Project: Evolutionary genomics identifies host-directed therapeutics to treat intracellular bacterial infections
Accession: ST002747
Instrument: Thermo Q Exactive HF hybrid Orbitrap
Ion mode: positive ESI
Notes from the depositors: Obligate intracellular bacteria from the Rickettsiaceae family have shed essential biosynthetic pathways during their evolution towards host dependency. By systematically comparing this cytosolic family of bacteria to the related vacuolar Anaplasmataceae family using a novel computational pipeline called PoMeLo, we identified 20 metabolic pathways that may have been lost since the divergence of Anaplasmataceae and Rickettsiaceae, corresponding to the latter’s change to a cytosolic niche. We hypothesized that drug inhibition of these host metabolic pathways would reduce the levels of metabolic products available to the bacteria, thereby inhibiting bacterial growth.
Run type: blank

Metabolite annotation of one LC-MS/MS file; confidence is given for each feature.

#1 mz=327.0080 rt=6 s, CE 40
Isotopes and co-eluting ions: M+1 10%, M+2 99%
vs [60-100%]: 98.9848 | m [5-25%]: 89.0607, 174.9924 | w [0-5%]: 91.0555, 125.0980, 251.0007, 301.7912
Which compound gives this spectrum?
The ion is C9H19Cl3O4P+. Class: Organic phosphoric acids and derivatives. Estimated probability 0.98.
Chance of each structure for C9H18Cl3O4P [M+H]+: Tris(1-chloro-2-propyl)phosphate, CC(CCl)OP(=O)(OC(C)CCl)OC(C)CCl, p=0.28; bis(1-chloropropan-2-yl) 2-chloropropyl phosphate, CC(Cl)COP(=O)(OC(C)CCl)OC(C)CCl, p=0.05; Tris(2-chloropropyl) phosphate, CC(Cl)COP(=O)(OCC(C)Cl)OCC(C)Cl, p=0.04; something else, p=0.63
Peak formulas, by exact mass: 251.0007: C6H14Cl2O4P+ (C3H5Cl lost)

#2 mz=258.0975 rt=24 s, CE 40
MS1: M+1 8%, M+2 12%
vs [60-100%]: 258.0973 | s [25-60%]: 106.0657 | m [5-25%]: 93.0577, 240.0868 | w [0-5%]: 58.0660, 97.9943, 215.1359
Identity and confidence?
Best formula C11H15NO6 as [M+H]+; not identified further.
Peak formulas, by exact mass: 58.0660: C3H8N+; 93.0577: C6H7N+•; 106.0657: C7H8N+ (C4H8O6 lost); 258.0973: C11H16NO6+ precursor

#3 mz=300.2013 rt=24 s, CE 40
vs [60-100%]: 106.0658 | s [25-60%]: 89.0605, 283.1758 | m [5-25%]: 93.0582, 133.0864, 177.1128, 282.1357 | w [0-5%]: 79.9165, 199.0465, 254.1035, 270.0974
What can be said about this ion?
The ion is C12H30NO7+. Class: Organooxygen compounds. Estimated probability 0.98.
Peak formulas, by exact mass: 89.0605: C4H9O2+; 133.0864: C6H13O3+ (C6H17NO4 lost); 283.1758: C12H27O7+ (NH3 lost)

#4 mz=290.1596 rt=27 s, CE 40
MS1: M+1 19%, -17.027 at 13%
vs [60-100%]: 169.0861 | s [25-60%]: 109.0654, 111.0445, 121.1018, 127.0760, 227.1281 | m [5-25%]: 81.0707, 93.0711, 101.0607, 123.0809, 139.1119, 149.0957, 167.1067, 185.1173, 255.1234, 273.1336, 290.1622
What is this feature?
Likely formula C13H20O6 ([M+NH4]+, ion C13H24NO6+). Estimated probability 0.91.
Chance of each structure for C13H20O6 [M+NH4]+: 6,8-dioxotridecanedioic acid, O=C(O)CCCCC(=O)CC(=O)CCCCC(=O)O, p=0.05; CCC1CC(=O)OC(C)CC(=O)OC(C)CC(=O)O1, p=0.03; CC(C)(CC(=O)CC(=O)CC(C)(C)C(=O)O)C(=O)O (in silico), p=0.03; something else, p=0.89
Peak formulas, by exact mass: 81.0707: C6H9+; 93.0711: C7H9+ (C6H15NO6 lost); 101.0607: C5H9O2+ (C8H15NO4 lost); 109.0654: C7H9O+ (C6H15NO5 lost); 111.0445: C6H7O2+ (C7H17NO4 lost); 121.1018: C9H13+ (C4H11NO6 lost); 123.0809: C8H11O+ (C5H13NO5 lost); 127.0760: C7H11O2+ (C6H13NO4 lost); 139.1119: C9H15O+ (C4H9NO5 lost); 167.1067: C10H15O2+ (C3H9NO4 lost); 169.0861: C9H13O3+ (C4H11NO3 lost); 227.1281: C12H19O4+ (CH5NO2 lost); 255.1234: C13H19O5+ (H2O + NH3 lost); 290.1622: C13H24NO6+ precursor

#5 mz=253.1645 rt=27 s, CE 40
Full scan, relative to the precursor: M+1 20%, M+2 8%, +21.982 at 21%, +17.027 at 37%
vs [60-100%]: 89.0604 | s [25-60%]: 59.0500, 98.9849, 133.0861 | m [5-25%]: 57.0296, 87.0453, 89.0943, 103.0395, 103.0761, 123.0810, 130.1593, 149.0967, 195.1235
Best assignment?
Likely formula C11H24O6 ([M+H]+, ion C11H25O6+). Class: Organooxygen compounds. Estimated probability 0.97.
Chance of each structure for C11H24O6 [M+H]+: 2,5,8,11,14-Pentaoxahexadecan-16-ol, COCCOCCOCCOCCOCCO, p=0.09; COCCOCCOCOCCOCCOC, p=0.03; something else, p=0.88
Peak formulas, by exact mass: 59.0500: C3H7O+ (C8H18O5 lost); 87.0453: C4H7O2+ (C7H18O4 lost); 89.0604: C4H9O2+ (C7H16O4 lost); 103.0395: C4H7O3+ (C7H18O3 lost); 103.0761: C5H11O2+ (C6H14O4 lost); 123.0810: C8H11O+ (C3H14O5 lost); 133.0861: C6H13O3+ (C5H12O3 lost); 149.0967: C10H13O+ (CH12O5 lost); 195.1235: C8H19O5+ (C3H6O lost)

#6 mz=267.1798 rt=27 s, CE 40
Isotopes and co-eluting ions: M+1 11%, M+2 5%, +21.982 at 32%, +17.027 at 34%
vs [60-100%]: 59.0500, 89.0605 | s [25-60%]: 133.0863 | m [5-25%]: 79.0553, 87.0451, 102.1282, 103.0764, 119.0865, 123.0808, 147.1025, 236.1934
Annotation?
Likely formula C12H26O6 ([M+H]+, ion C12H27O6+). Class: Organooxygen compounds. Estimated probability 0.98.
Chance of each structure for C12H26O6 [M+H]+: CC(O)COCCOCCOCCOCC(C)O, p=0.08; CC(CO)OCCOCCOCCOC(C)CO, p=0.05; OCCCOCCOCCOCCOCCCO, p=0.05; CC(CO)OCC(C)OCCOCCOCCO (in silico), p=0.04; CC(O)COC(C)COCCOCCOCCO (in silico), p=0.03; something else, p=0.75
Peak formulas, by exact mass: 59.0500: C3H7O+; 79.0553: C6H7+ (C6H20O6 lost); 87.0451: C4H7O2+ (C8H20O4 lost); 89.0605: C4H9O2+ (C8H18O4 lost); 103.0764: C5H11O2+ (C7H16O4 lost); 119.0865: C9H11+ (C3H16O6 lost); 123.0808: C8H11O+ (C4H16O5 lost); 133.0863: C6H13O3+ (C6H14O3 lost); 147.1025: C7H15O3+ (C5H12O3 lost)

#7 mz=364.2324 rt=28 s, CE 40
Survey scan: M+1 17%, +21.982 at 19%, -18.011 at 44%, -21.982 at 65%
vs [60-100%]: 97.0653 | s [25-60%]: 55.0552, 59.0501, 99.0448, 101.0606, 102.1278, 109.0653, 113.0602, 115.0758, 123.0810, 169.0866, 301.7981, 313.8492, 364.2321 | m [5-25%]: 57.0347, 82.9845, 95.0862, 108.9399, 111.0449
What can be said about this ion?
The ion is C17H34NO7+. Estimated probability 0.99.
Peak formulas, by exact mass: 55.0552: C4H7+; 57.0347: C3H5O+; 59.0501: C3H7O+; 95.0862: C7H11+; 97.0653: C6H9O+; 99.0448: C5H7O2+; 101.0606: C5H9O2+; 109.0653: C7H9O+; 111.0449: C6H7O2+; 113.0602: C6H9O2+; 115.0758: C6H11O2+; 123.0810: C8H11O+; 169.0866: C9H13O3+ (C8H21NO4 lost); 364.2321: C17H34NO7+ precursor

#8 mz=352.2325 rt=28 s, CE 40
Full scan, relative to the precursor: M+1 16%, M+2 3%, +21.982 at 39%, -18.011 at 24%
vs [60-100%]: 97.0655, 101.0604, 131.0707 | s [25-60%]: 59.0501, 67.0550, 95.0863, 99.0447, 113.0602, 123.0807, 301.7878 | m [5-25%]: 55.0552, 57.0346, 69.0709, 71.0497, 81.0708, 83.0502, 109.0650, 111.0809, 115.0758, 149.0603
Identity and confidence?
Likely formula C16H30O7 ([M+NH4]+, ion C16H34NO7+). Class: Organooxygen compounds. Estimated probability 0.93.
Peak formulas, by exact mass: 55.0552: C4H7+; 57.0346: C3H5O+; 59.0501: C3H7O+; 67.0550: C5H7+; 69.0709: C5H9+; 71.0497: C4H7O+; 81.0708: C6H9+; 83.0502: C5H7O+; 95.0863: C7H11+; 97.0655: C6H9O+; 99.0447: C5H7O2+; 101.0604: C5H9O2+; 109.0650: C7H9O+; 111.0809: C7H11O+; 113.0602: C6H9O2+; 115.0758: C6H11O2+; 123.0807: C8H11O+; 131.0707: C6H11O3+; 149.0603: C9H9O2+

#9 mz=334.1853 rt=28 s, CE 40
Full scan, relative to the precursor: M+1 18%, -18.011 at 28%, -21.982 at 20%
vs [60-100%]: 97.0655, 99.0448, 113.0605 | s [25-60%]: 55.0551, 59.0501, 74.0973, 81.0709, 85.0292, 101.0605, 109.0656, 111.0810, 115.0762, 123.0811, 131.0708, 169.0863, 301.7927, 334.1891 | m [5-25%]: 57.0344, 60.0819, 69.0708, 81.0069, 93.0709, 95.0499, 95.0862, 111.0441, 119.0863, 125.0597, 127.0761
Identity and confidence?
The ion is C15H28NO7+. Estimated probability 0.97.
Peak formulas, by exact mass: 55.0551: C4H7+; 57.0344: C3H5O+; 59.0501: C3H7O+; 69.0708: C5H9+; 81.0709: C6H9+; 85.0292: C4H5O2+; 93.0709: C7H9+; 95.0499: C6H7O+; 95.0862: C7H11+; 97.0655: C6H9O+; 99.0448: C5H7O2+; 101.0605: C5H9O2+; 109.0656: C7H9O+; 111.0441: C6H7O2+; 111.0810: C7H11O+; 113.0605: C6H9O2+; 115.0762: C6H11O2+; 119.0863: C9H11+; 123.0811: C8H11O+; 125.0597: C7H9O2+; 127.0761: C7H11O2+; 131.0708: C6H11O3+; 169.0863: C9H13O3+ (C6H15NO4 lost); 334.1891: C15H28NO7+ precursor

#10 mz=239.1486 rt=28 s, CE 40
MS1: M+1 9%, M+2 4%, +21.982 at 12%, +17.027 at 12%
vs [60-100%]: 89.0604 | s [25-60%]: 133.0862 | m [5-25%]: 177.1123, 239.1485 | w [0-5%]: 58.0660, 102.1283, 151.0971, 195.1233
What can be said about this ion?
The ion is C10H23O6+. Class: Organooxygen compounds. Possibly formed in the source. Estimated probability 1.00.
Peak formulas, by exact mass: 89.0604: C4H9O2+ (C6H14O4 lost); 133.0862: C6H13O3+ (C4H10O3 lost); 177.1123: C8H17O4+ (C2H6O2 lost); 239.1485: C10H23O6+ precursor

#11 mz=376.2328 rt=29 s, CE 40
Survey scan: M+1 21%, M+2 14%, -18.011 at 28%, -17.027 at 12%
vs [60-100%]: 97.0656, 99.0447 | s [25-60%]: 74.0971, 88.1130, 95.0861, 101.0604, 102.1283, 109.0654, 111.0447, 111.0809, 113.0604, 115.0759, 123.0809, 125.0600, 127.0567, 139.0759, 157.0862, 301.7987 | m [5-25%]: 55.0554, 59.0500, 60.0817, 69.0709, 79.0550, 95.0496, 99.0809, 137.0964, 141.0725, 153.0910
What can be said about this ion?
The ion is C18H34NO7+. Estimated probability 0.98.
Peak formulas, by exact mass: 55.0554: C4H7+; 59.0500: C3H7O+; 69.0709: C5H9+; 79.0550: C6H7+; 95.0496: C6H7O+; 95.0861: C7H11+; 97.0656: C6H9O+; 99.0447: C5H7O2+; 99.0809: C6H11O+; 101.0604: C5H9O2+; 109.0654: C7H9O+; 111.0447: C6H7O2+; 111.0809: C7H11O+; 113.0604: C6H9O2+; 115.0759: C6H11O2+; 123.0809: C8H11O+; 125.0600: C7H9O2+; 137.0964: C9H13O+; 139.0759: C8H11O2+; 153.0910: C9H13O2+; 157.0862: C8H13O3+

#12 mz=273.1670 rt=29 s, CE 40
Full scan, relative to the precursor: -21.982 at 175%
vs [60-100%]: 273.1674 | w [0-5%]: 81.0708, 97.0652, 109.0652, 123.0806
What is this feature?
Likely formula C12H26O5 ([M+Na]+, ion C12H26NaO5+). Class: Organooxygen compounds. This ion alone may not settle the call. Estimated probability 0.93.
Peak formulas, by exact mass: 81.0708: C6H9+ (C6H17NaO5 lost); 97.0652: C6H9O+ (C6H17NaO4 lost); 109.0652: C7H9O+ (C5H17NaO4 lost); 123.0806: C8H11O+ (C4H15NaO4 lost); 273.1674: C12H26NaO5+ precursor

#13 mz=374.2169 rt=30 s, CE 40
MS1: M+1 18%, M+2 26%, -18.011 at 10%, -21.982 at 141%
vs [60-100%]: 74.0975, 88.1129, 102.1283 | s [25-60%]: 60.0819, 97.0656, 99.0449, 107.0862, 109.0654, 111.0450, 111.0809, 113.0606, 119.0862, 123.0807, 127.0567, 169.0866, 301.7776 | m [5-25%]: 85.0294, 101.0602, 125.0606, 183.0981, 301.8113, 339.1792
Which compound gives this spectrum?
The ion is C18H32NO7+. Estimated probability 0.94.
Peak formulas, by exact mass: 85.0294: C4H5O2+; 97.0656: C6H9O+; 99.0449: C5H7O2+; 101.0602: C5H9O2+; 107.0862: C8H11+; 109.0654: C7H9O+; 111.0450: C6H7O2+; 111.0809: C7H11O+; 113.0606: C6H9O2+; 119.0862: C9H11+; 123.0807: C8H11O+; 125.0606: C7H9O2+; 169.0866: C9H13O3+

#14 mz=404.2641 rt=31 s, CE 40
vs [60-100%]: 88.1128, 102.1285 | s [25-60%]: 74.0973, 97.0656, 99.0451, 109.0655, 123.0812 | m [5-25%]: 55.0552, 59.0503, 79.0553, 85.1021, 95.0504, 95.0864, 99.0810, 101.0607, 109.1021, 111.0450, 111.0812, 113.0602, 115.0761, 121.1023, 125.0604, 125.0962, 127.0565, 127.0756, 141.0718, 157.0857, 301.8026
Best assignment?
The ion is C20H38NO7+. Estimated probability 0.93.
Peak formulas, by exact mass: 55.0552: C4H7+; 59.0503: C3H7O+; 79.0553: C6H7+; 85.1021: C6H13+; 95.0504: C6H7O+; 95.0864: C7H11+; 97.0656: C6H9O+; 99.0451: C5H7O2+; 99.0810: C6H11O+; 101.0607: C5H9O2+; 109.0655: C7H9O+; 109.1021: C8H13+; 111.0450: C6H7O2+; 111.0812: C7H11O+; 113.0602: C6H9O2+; 115.0761: C6H11O2+; 121.1023: C9H13+; 123.0812: C8H11O+; 125.0604: C7H9O2+; 125.0962: C8H13O+; 127.0756: C7H11O2+

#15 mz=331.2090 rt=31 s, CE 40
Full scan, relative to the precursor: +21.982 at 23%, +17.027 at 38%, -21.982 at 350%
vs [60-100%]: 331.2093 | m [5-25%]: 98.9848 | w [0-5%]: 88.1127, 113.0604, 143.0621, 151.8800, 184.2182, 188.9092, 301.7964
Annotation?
Likely formula C15H32O6 ([M+Na]+, ion C15H32NaO6+). Class: Organooxygen compounds. This ion alone may not settle the call. Estimated probability 0.93.
Peak formulas, by exact mass: 113.0604: C6H9O2+; 331.2093: C15H32NaO6+ precursor

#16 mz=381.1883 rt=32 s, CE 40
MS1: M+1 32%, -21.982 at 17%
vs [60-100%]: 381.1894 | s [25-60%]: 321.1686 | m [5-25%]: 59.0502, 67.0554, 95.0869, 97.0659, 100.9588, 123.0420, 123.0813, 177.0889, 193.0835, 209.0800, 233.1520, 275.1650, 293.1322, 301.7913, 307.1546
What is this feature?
The ion is C18H30NaO7+. This ion alone may not settle the call. Estimated probability 0.94.
Peak formulas, by exact mass: 59.0502: C3H7O+; 67.0554: C5H7+; 95.0869: C7H11+; 97.0659: C6H9O+; 123.0420: C5H8NaO2+; 123.0813: C8H11O+; 177.0889: C9H14NaO2+; 209.0800: C9H14NaO4+ (C9H16O3 lost); 233.1520: C13H22NaO2+ (C5H8O5 lost); 275.1650: C17H23O3+ (CH7NaO4 lost); 307.1546: C15H24NaO5+ (C3H6O2 lost); 321.1686: C16H26NaO5+ (C2H4O2 lost); 381.1894: C18H30NaO7+ precursor

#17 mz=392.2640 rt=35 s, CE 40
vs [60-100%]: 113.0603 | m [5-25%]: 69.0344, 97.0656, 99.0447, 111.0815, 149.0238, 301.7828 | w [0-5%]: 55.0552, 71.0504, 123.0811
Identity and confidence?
The ion is C19H38NO7+. Estimated probability 0.95.
Chance of each structure for C19H34O7 [M+NH4]+: C=C(C)C(=O)OCCOCCOCCOCCOC(=O)CCCCCC, p=0.07; C#CCOCCOCCOCCOCCOCCCC(=O)OC(C)(C)C, p=0.04; something else, p=0.89
Peak formulas, by exact mass: 69.0344: C4H5O+; 71.0504: C4H7O+; 97.0656: C6H9O+; 99.0447: C5H7O2+; 111.0815: C7H11O+; 113.0603: C6H9O2+; 123.0811: C8H11O+; 149.0238: C8H5O3+

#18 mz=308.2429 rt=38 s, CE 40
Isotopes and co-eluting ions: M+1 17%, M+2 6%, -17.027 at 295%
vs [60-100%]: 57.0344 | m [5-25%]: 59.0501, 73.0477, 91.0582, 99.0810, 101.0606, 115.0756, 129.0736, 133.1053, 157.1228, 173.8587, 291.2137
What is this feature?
Likely formula C15H30O5 ([M+NH4]+, ion C15H34NO5+). Estimated probability 0.94.
Chance of each structure for C15H30O5 [M+NH4]+: C=CCOCC(C)OCC(C)OCC(C)OCC(C)O, p=0.44; 2-[2-[2-(2-prop-2-enoxypropoxy)propoxy]propoxy]propan-1-ol, C=CCOC(C)COC(C)COC(C)COC(C)CO, p=0.09; CC1COC(C)COC(C)COC(C)COC(C)CO1 (in silico), p=0.03; something else, p=0.44
Peak formulas, by exact mass: 57.0344: C3H5O+; 59.0501: C3H7O+; 99.0810: C6H11O+; 101.0606: C5H9O2+; 115.0756: C6H11O2+ (C9H23NO3 lost); 157.1228: C9H17O2+ (C6H17NO3 lost)

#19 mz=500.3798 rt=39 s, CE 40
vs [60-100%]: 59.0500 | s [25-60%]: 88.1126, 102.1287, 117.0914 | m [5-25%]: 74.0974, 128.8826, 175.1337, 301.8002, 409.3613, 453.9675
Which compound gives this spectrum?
The ion is C24H54NO9+. Class: Organooxygen compounds. Estimated probability 0.97.
Peak formulas, by exact mass: 59.0500: C3H7O+; 117.0914: C6H13O2+; 175.1337: C9H19O3+

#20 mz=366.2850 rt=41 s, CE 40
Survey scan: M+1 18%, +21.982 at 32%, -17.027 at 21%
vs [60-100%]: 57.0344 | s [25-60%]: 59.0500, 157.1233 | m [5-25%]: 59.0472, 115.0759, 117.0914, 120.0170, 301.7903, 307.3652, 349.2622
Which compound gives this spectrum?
Likely formula C18H36O6 ([M+NH4]+, ion C18H40NO6+). Estimated probability 0.93.
Chance of each structure for C18H36O6 [M+NH4]+: C=CCOCC(C)OCC(C)OCC(C)OCC(C)OCC(C)O, p=0.38; C=CCOC(C)COC(C)COC(C)COC(C)COC(C)CO, p=0.17; CC1COC(C)COC(C)COC(C)COC(C)COC(C)CO1, p=0.16; something else, p=0.29
Peak formulas, by exact mass: 57.0344: C3H5O+; 59.0500: C3H7O+; 115.0759: C6H11O2+; 117.0914: C6H13O2+; 157.1233: C9H17O2+

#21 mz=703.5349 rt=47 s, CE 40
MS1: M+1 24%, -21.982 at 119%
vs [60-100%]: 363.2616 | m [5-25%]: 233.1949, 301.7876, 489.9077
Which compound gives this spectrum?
The ion is C38H72N4NaO6+. This ion alone may not settle the call. Estimated probability 0.94.
Peak formulas, by exact mass: 363.2616: C16H35N4O5+

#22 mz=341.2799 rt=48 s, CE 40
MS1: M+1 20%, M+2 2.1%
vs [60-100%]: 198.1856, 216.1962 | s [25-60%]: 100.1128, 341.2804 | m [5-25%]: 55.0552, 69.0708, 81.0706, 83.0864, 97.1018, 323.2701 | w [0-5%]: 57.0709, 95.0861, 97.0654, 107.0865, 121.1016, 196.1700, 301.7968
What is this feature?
The ion is C19H37N2O3+. Class: Fatty Acyls. Estimated probability 1.00.
Peak formulas, by exact mass: 55.0552: C4H7+; 69.0708: C5H9+; 81.0706: C6H9+; 83.0864: C6H11+; 95.0861: C7H11+; 97.1018: C7H13+; 100.1128: C6H14N+; 198.1856: C12H24NO+ (C7H13NO2 lost); 216.1962: C12H26NO2+ (C7H11NO lost); 323.2701: C19H35N2O2+ (H2O lost); 341.2804: C19H37N2O3+ precursor
